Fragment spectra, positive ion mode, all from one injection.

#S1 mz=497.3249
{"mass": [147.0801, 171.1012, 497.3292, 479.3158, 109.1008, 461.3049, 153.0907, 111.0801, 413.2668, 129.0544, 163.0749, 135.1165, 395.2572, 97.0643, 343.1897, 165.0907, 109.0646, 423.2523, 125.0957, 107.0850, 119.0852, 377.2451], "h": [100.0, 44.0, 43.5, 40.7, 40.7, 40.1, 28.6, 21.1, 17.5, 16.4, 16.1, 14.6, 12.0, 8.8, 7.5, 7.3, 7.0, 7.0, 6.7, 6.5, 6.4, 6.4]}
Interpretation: Tentative composition C31H45O5+. Observed at 332 s.
Peaks:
97.0643 C6H9O+
107.0850 C8H11+
109.0646 C7H9O+
109.1008 C8H13+
111.0801 C7H11O+
119.0852 C9H11+
125.0957 C8H13O+
129.0544 C6H9O3+
135.1165 C10H15+
147.0801 C10H11O+
153.0907 C9H13O2+
163.0749 C10H11O2+
165.0907 C10H13O2+
171.1012 C9H15O3+
343.1897 C21H27O4+
377.2451 C26H33O2+
395.2572 C26H35O3+
413.2668 C26H37O4+
423.2523 C27H35O4+
461.3049 C31H41O3+
479.3158 C31H43O4+
497.3292 C31H45O5+ (precursor)

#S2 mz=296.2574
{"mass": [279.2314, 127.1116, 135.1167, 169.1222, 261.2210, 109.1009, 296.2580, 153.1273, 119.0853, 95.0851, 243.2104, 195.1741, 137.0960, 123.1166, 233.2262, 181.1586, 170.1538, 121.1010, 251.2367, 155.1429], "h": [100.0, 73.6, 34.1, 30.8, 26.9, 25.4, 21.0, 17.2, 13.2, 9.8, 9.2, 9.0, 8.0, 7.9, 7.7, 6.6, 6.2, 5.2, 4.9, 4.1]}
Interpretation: The ion is C18H34NO2+. Observed at 352 s.
Peaks:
95.0851 C7H11+
109.1009 C8H13+
119.0853 C9H11+
121.1010 C9H13+
123.1166 C9H15+
127.1116 C8H15O+
135.1167 C10H15+
137.0960 C9H13O+
153.1273 C10H17O+
155.1429 C10H19O+
169.1222 C10H17O2+
170.1538 C10H20NO+
181.1586 C12H21O+
195.1741 C13H23O+
233.2262 C17H29+
243.2104 C18H27+
251.2367 C17H31O+
261.2210 C18H29O+
279.2314 C18H31O2+
296.2580 C18H34NO2+ (precursor)

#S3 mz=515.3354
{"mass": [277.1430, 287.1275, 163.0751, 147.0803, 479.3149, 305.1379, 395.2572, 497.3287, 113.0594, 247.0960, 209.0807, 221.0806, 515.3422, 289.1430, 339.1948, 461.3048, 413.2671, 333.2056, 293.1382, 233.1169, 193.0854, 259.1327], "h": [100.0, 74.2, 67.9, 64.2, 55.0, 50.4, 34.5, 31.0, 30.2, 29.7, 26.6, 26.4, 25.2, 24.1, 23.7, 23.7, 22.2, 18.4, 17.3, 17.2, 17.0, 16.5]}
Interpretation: The ion is C31H47O6+. Observed at 398 s.
Peaks:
113.0594 C6H9O2+
147.0803 C10H11O+
163.0751 C10H11O2+
193.0854 C11H13O3+
209.0807 C11H13O4+
221.0806 C12H13O4+
233.1169 C14H17O3+
247.0960 C14H15O4+
259.1327 C16H19O3+
277.1430 C16H21O4+
287.1275 C17H19O4+
289.1430 C17H21O4+
293.1382 C16H21O5+
305.1379 C17H21O5+
333.2056 C20H29O4+
339.1948 C22H27O3+
395.2572 C26H35O3+
413.2671 C26H37O4+
461.3048 C31H41O3+
479.3149 C31H43O4+

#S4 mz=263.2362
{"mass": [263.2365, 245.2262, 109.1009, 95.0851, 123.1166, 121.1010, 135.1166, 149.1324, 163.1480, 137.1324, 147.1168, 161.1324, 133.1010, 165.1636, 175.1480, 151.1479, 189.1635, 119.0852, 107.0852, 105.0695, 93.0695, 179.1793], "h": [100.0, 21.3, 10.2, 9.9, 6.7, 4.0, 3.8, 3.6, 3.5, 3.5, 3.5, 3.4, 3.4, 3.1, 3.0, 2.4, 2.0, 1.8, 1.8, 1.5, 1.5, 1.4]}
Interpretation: The ion is C18H31O+. Observed at 368 s.
Peaks:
93.0695 C7H9+
95.0851 C7H11+
105.0695 C8H9+
107.0852 C8H11+
109.1009 C8H13+
119.0852 C9H11+
121.1010 C9H13+
123.1166 C9H15+
133.1010 C10H13+
135.1166 C10H15+
137.1324 C10H17+
147.1168 C11H15+
149.1324 C11H17+
151.1479 C11H19+
161.1324 C12H17+
163.1480 C12H19+
165.1636 C12H21+
175.1480 C13H19+
179.1793 C13H23+
189.1635 C14H21+
245.2262 C18H29+
263.2365 C18H31O+ (precursor)

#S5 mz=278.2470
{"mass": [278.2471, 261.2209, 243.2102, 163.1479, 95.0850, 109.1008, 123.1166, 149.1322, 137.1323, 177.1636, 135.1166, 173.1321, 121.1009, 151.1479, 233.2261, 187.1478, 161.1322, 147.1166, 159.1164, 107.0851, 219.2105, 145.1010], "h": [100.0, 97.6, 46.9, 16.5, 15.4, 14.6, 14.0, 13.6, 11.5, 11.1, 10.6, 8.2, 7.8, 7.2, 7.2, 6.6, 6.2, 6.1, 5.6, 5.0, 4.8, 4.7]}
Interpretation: The ion is C18H32NO+. Observed at 328 s.
Peaks:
95.0850 C7H11+
107.0851 C8H11+
109.1008 C8H13+
121.1009 C9H13+
123.1166 C9H15+
135.1166 C10H15+
137.1323 C10H17+
145.1010 C11H13+
147.1166 C11H15+
149.1322 C11H17+
151.1479 C11H19+
161.1322 C12H17+
163.1479 C12H19+
177.1636 C13H21+
219.2105 C16H27+
233.2261 C17H29+
243.2102 C18H27+
261.2209 C18H29O+
278.2471 C18H32NO+ (precursor)

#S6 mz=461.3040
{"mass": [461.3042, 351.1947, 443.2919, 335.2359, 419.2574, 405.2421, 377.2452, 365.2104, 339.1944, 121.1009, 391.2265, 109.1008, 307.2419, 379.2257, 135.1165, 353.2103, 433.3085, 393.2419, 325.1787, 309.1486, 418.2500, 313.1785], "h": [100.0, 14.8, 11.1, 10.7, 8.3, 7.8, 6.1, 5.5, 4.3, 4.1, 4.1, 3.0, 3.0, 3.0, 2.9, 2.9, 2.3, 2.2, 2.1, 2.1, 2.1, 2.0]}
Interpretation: Formula only (level 4): ion C31H41O3+; adduct uncertain. Co-elutes with S1, which gives this ion as a fragment: possibly formed in the source. Observed at 334 s.
Peaks:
109.1008 C8H13+
121.1009 C9H13+
135.1165 C10H15+
307.2419 C23H31+
309.1486 C20H21O3+
313.1785 C20H25O3+
325.1787 C21H25O3+
335.2359 C24H31O+
339.1944 C22H27O3+
351.1947 C23H27O3+
353.2103 C23H29O3+
365.2104 C24H29O3+
377.2452 C26H33O2+
379.2257 C25H31O3+
391.2265 C26H31O3+
393.2419 C26H33O3+
405.2421 C27H33O3+
418.2500 C28H34O3+•
419.2574 C28H35O3+
433.3085 C30H41O2+
443.2919 C31H39O2+
461.3042 C31H41O3+ (precursor)

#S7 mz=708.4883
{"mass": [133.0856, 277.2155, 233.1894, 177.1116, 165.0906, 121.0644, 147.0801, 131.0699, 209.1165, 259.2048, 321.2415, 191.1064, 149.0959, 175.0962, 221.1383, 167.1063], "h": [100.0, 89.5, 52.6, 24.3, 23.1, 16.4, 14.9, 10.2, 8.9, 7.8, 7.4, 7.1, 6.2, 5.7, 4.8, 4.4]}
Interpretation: C36H70NO12+; most likely C36H66O12 as [M+NH4]+. No structure assigned. Observed at 348 s.
Peaks:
121.0644 C8H9O+
131.0699 C6H11O3+
133.0856 C6H13O3+
147.0801 C10H11O+
149.0959 C10H13O+
165.0906 C10H13O2+
167.1063 C10H15O2+
175.0962 C8H15O4+
177.1116 C8H17O4+
191.1064 C12H15O2+
209.1165 C12H17O3+
221.1383 C10H21O5+
233.1894 C16H25O+
259.2048 C18H27O+
277.2155 C18H29O2+
321.2415 C20H33O3+
Candidates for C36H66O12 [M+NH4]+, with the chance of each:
Octoxynol-11, CC(C)(C)CC(C)(C)c1ccc(OCCOCCOCCOCCOCCOCCOCCOCCOCCOCCOCCO)cc1, p=0.44
CCCCCCCCc1ccc(OCCOCCOCCOCCOCCOCCOCCOCCOCCOCCOCCO)cc1, p=0.20
other, p=0.36

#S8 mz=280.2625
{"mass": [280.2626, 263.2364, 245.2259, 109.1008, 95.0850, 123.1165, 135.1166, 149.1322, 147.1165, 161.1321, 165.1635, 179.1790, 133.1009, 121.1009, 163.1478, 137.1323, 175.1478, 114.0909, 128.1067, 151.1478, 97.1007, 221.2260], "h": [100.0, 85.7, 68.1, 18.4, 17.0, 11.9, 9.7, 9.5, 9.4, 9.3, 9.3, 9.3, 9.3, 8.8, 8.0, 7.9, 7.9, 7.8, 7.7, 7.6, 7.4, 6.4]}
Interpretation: The ion is C18H34NO+. Observed at 356 s.
Peaks:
95.0850 C7H11+
97.1007 C7H13+
109.1008 C8H13+
114.0909 C6H12NO+
121.1009 C9H13+
123.1165 C9H15+
128.1067 C7H14NO+
133.1009 C10H13+
135.1166 C10H15+
137.1323 C10H17+
147.1165 C11H15+
149.1322 C11H17+
151.1478 C11H19+
163.1478 C12H19+
165.1635 C12H21+
179.1790 C13H23+
221.2260 C16H29+
245.2259 C18H29+
263.2364 C18H31O+
280.2626 C18H34NO+ (precursor)

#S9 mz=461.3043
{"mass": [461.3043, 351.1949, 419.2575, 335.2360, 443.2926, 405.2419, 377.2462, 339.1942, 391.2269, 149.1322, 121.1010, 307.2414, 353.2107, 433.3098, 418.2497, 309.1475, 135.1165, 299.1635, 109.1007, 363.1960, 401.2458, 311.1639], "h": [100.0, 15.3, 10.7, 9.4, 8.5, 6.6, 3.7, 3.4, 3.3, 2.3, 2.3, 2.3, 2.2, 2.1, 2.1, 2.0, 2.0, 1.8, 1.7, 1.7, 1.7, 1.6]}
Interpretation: The ion is best explained as C31H41O3+. Observed at 379 s.
Peaks:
109.1007 C8H13+
121.1010 C9H13+
135.1165 C10H15+
149.1322 C11H17+
299.1635 C19H23O3+
307.2414 C23H31+
309.1475 C20H21O3+
311.1639 C20H23O3+
335.2360 C24H31O+
339.1942 C22H27O3+
351.1949 C23H27O3+
353.2107 C23H29O3+
363.1960 C24H27O3+
377.2462 C26H33O2+
391.2269 C26H31O3+
401.2458 C28H33O2+
405.2419 C27H33O3+
418.2497 C28H34O3+•
419.2575 C28H35O3+
433.3098 C30H41O2+
443.2926 C31H39O2+
461.3043 C31H41O3+ (precursor)

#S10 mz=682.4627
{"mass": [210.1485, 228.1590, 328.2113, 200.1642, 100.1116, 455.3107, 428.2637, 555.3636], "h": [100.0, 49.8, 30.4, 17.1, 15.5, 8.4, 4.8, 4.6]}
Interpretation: Enniatin A, C36H63N3O9, [M+H]+, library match (level 2). SMILES CCC(C)C1C(=O)OC(C(C)C)C(=O)N(C)C(C(C)CC)C(=O)OC(C(C)C)C(=O)N(C)C(C(C)CC)C(=O)OC(C(C)C)C(=O)N1C A positional isomer or stereoisomer could give the same spectrum. Observed at 422 s.
Peaks:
100.1116 C6H14N+
200.1642 C11H22NO2+
210.1485 C12H20NO2+
228.1590 C12H22NO3+
328.2113 C17H30NO5+
428.2637 C22H38NO7+
455.3107 C24H43N2O6+
555.3636 C29H51N2O8+

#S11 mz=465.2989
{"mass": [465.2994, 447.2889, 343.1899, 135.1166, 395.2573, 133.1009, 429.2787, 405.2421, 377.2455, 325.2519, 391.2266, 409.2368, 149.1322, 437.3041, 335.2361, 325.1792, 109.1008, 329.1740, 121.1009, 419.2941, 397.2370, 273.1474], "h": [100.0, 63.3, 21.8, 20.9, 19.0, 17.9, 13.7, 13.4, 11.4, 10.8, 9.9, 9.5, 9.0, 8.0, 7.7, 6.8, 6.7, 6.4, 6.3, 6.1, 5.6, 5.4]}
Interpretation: The ion is C30H41O4+. Observed at 321 s.
Peaks:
109.1008 C8H13+
121.1009 C9H13+
133.1009 C10H13+
135.1166 C10H15+
149.1322 C11H17+
273.1474 C17H21O3+
325.1792 C21H25O3+
325.2519 C23H33O+
329.1740 C20H25O4+
335.2361 C24H31O+
343.1899 C21H27O4+
377.2455 C26H33O2+
391.2266 C26H31O3+
395.2573 C26H35O3+
397.2370 C25H33O4+
405.2421 C27H33O3+
409.2368 C26H33O4+
419.2941 C29H39O2+
429.2787 C30H37O2+
437.3041 C29H41O3+
447.2889 C30H39O3+
465.2994 C30H41O4+ (precursor)

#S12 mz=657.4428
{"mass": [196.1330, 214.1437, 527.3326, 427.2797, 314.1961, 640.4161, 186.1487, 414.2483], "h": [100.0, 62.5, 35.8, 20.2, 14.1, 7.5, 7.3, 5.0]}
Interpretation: Formula C33H57N3O9, ion [M+NH4]+. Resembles Enniatin B (CC(C)C1OC(=O)C(C(C)C)N(C)C(=O)C(C(C)C)OC(=O)C(C(C)C)N(C)C(=O)C(C(C)C)OC(=O)C(C(C)C)N(C)C1=O) but not peak for peak; possibly an isomer. (Organic acids and derivatives > Peptidomimetics). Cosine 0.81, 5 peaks. Observed at 358 s.
Peaks:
196.1330 C11H18NO2+
214.1437 C11H20NO3+
427.2797 C22H39N2O6+
527.3326 C27H47N2O8+
640.4161 C33H58N3O9+

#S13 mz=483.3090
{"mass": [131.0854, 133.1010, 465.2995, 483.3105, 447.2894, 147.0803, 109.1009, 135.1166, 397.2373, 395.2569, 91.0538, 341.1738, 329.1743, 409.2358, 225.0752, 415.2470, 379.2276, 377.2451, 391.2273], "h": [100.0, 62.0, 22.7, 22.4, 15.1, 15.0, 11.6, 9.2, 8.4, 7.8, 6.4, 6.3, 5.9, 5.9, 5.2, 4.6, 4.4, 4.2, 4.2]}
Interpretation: The ion is C30H43O5+. Observed at 323 s.
Peaks:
91.0538 C7H7+
109.1009 C8H13+
131.0854 C10H11+
133.1010 C10H13+
135.1166 C10H15+
147.0803 C10H11O+
225.0752 C11H13O5+
329.1743 C20H25O4+
341.1738 C21H25O4+
377.2451 C26H33O2+
379.2276 C25H31O3+
395.2569 C26H35O3+
397.2373 C25H33O4+
409.2358 C26H33O4+
415.2470 C25H35O5+
447.2894 C30H39O3+
465.2995 C30H41O4+
483.3105 C30H43O5+ (precursor)

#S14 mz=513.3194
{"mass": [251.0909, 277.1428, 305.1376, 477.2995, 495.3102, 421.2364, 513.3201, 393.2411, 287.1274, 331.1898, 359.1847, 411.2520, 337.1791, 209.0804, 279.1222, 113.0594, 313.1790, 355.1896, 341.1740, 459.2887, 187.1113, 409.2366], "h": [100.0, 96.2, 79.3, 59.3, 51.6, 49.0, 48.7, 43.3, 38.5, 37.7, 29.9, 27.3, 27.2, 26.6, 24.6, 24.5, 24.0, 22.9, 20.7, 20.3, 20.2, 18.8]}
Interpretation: The ion is C31H45O6+. Observed at 385 s.
Peaks:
113.0594 C6H9O2+
187.1113 C13H15O+
209.0804 C11H13O4+
251.0909 C13H15O5+
277.1428 C16H21O4+
279.1222 C15H19O5+
287.1274 C17H19O4+
305.1376 C17H21O5+
313.1790 C20H25O3+
331.1898 C20H27O4+
337.1791 C22H25O3+
341.1740 C21H25O4+
355.1896 C22H27O4+
359.1847 C21H27O5+
393.2411 C26H33O3+
409.2366 C26H33O4+
411.2520 C26H35O4+
459.2887 C31H39O3+
477.2995 C31H41O4+
495.3102 C31H43O5+
513.3201 C31H45O6+ (precursor)

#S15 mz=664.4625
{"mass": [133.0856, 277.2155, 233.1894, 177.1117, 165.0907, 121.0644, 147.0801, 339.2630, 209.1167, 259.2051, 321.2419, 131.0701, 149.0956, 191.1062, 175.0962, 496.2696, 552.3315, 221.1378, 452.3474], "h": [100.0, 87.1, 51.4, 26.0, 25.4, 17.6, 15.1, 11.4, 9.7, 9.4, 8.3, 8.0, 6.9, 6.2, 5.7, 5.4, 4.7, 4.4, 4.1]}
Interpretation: C34H66NO11+; most likely C34H62O11 as [M+NH4]+. No structure assigned. Class: Benzene and substituted derivatives. Observed at 354 s.
Peaks:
121.0644 C8H9O+
131.0701 C6H11O3+
133.0856 C6H13O3+
147.0801 C10H11O+
149.0956 C10H13O+
165.0907 C10H13O2+
175.0962 C8H15O4+
177.1117 C8H17O4+
191.1062 C12H15O2+
209.1167 C12H17O3+
221.1378 C10H21O5+
233.1894 C16H25O+
259.2051 C18H27O+
277.2155 C18H29O2+
321.2419 C20H33O3+
Candidates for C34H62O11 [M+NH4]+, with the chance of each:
Oxtoxynol-10, CC(C)(C)CC(C)(C)c1ccc(OCCOCCOCCOCCOCCOCCOCCOCCOCCOCCO)cc1, p=0.47
CCCCCCCCc1ccc(OCCOCCOCCOCCOCCOCCOCCOCCOCCOCCO)cc1, p=0.09
CCCCCC(C)(C)c1ccc(OCCOCCOCCOCCOCCOCCOCCOCCOCCOCCO)cc1, p=0.03
other, p=0.41

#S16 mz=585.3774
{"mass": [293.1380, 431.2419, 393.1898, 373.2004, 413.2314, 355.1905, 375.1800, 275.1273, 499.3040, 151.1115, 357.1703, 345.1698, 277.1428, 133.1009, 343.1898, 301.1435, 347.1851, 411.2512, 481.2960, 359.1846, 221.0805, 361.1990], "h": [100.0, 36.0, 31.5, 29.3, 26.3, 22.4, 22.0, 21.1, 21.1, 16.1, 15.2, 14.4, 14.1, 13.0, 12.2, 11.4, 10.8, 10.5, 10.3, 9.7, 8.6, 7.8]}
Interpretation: C35H53O7+; most likely C35H52O7 as [M+H]+. No structure assigned. Observed at 388 s.
Peaks:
133.1009 C10H13+
151.1115 C10H15O+
221.0805 C12H13O4+
275.1273 C16H19O4+
277.1428 C16H21O4+
293.1380 C16H21O5+
301.1435 C18H21O4+
343.1898 C21H27O4+
345.1698 C20H25O5+
347.1851 C20H27O5+
355.1905 C22H27O4+
357.1703 C21H25O5+
359.1846 C21H27O5+
361.1990 C21H29O5+
373.2004 C22H29O5+
375.1800 C21H27O6+
393.1898 C21H29O7+
411.2512 C26H35O4+
413.2314 C25H33O5+
431.2419 C25H35O6+
499.3040 C30H43O6+

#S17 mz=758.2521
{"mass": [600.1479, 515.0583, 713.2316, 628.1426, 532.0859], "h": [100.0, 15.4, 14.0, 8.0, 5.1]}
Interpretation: No annotation. Observed at 308 s.

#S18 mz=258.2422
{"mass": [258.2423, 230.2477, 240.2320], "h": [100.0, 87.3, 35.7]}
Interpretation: C15H32NO2+; most likely C15H31NO2 as [M+H]+. No structure assigned. Observed at 410 s.
Peaks:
230.2477 C14H32NO+
240.2320 C15H30NO+
258.2423 C15H32NO2+ (precursor)

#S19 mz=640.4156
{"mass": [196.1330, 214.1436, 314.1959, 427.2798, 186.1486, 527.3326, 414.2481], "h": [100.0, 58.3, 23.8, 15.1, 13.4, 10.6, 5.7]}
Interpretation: C33H57N3O9, seen as [M+H]+. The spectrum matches Enniatin B, CC(C)C1OC(=O)C(C(C)C)N(C)C(=O)C(C(C)C)OC(=O)C(C(C)C)N(C)C(=O)C(C(C)C)OC(=O)C(C(C)C)N(C)C1=O (MSI level 2). Belongs to Peptidomimetics. Observed at 359 s.
Peaks:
186.1486 C10H20NO2+
196.1330 C11H18NO2+
214.1436 C11H20NO3+
314.1959 C16H28NO5+
414.2481 C21H36NO7+
427.2798 C22H39N2O6+
527.3326 C27H47N2O8+

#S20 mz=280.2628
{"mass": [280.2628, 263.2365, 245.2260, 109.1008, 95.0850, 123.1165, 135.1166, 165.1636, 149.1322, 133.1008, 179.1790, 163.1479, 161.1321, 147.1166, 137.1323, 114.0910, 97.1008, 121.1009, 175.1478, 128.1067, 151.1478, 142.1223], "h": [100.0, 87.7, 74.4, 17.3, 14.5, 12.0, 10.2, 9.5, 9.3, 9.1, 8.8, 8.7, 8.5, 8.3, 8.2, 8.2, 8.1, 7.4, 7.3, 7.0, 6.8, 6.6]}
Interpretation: The ion is C18H34NO+. Class: Fatty Acyls. Observed at 413 s.
Peaks:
95.0850 C7H11+
97.1008 C7H13+
109.1008 C8H13+
114.0910 C6H12NO+
121.1009 C9H13+
123.1165 C9H15+
128.1067 C7H14NO+
133.1008 C10H13+
135.1166 C10H15+
137.1323 C10H17+
142.1223 C8H16NO+
147.1166 C11H15+
149.1322 C11H17+
151.1478 C11H19+
163.1479 C12H19+
165.1636 C12H21+
179.1790 C13H23+
245.2260 C18H29+
263.2365 C18H31O+
280.2628 C18H34NO+ (precursor)

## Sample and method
Source given for the study: soil microbial community
Mass spectrometer: LTQ Orbitrap Velos Pro
Run details: material: arid grassland soil; time: 10 min after wet-up; treatment: rewetting with water to 19% gravimetric water; method: LC-MS/MS positive mode, reversed-phase lipidomics
Dataset: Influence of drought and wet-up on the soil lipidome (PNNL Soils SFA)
